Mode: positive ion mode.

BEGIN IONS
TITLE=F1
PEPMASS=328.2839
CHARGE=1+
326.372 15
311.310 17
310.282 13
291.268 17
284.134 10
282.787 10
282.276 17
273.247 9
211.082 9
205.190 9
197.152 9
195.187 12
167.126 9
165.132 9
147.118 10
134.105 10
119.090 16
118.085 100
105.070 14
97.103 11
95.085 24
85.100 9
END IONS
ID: The ion is C19H38NO3+. Likely class: Carboxylic acids and derivatives. Estimated probability 0.99. Retention time: 6.6 min.
Chance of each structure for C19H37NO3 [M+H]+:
Val-C14:0, CCCCCCCCCCCCCC(=O)NC(C(=O)O)C(C)C 14%
something else 86%
Peak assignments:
197.152 = C12H21O2+
147.118 = C11H15+
118.085 = C5H12NO2+
105.070 = C8H9+
95.085 = C7H11+
85.100 = C6H13+

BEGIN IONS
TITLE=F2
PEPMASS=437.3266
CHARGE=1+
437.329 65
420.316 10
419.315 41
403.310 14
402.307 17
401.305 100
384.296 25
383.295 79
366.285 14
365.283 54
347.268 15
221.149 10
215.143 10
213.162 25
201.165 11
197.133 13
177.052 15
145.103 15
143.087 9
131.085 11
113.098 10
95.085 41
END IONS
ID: The ion is C26H45O5+. Likely class: Steroids and steroid derivatives. Estimated probability 0.94. Retention time: 4.2 min.
Chance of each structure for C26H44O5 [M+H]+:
CCOC(=O)CCC(C)C1CCC2C3C(O)C(O)C4CC(O)CCC4(C)C3CCC12C 5%
CCOC(=O)CCC(C)C1CCC2C3C(O)CC4CC(O)CCC4(C)C3CC(O)C12C 4%
CC(CC(O)C1CCO1)C1CCC2C3C(O)CC4CC(O)CCC4(C)C3CC(O)C12C 3%
something else 88%
Peak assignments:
437.329 = C26H45O5+ (precursor)
419.315 = C26H43O4+ (loss of H2O)
401.305 = C26H41O3+ (loss of 2 H2O)
383.295 = C26H39O2+ (loss of 3 H2O)
365.283 = C26H37O+ (loss of H8O4)
215.143 = C15H19O+
213.162 = C16H21+
197.133 = C15H17+
131.085 = C10H11+
95.085 = C7H11+

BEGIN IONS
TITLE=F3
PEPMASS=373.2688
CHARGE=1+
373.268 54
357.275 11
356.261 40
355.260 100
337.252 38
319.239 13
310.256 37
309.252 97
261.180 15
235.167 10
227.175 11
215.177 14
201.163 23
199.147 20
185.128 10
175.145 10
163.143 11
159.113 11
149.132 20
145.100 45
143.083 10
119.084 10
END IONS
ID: Tentative composition C19H37N2O5+. Estimated probability 0.58. Retention time: 5.0 min.
Peak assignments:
373.268 = C19H37N2O5+ (precursor)
355.260 = C19H35N2O4+ (loss of H2O)
319.239 = C19H31N2O2+ (loss of 3 H2O)
309.252 = C18H33N2O2+ (loss of CH2O2 + H2O)
261.180 = C12H25N2O4+
227.175 = C12H23N2O2+
215.177 = C16H23+
201.163 = C15H21+
199.147 = C15H19+
185.128 = C9H17N2O2+
175.145 = C8H19N2O2+
163.143 = C7H19N2O2+
159.113 = C7H15N2O2+
149.132 = C11H17+
145.100 = C11H13+
119.084 = C9H11+

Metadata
Sample origin: Homo sapiens
Acquired on: impact
This injection: clinical group: healthy; time: day 2; extract: ethanol-water (9:1); method: C18 reverse phase, ESI positive, Maxis Impact HD; material: feces
Dataset: Malawi Legume Study
Repository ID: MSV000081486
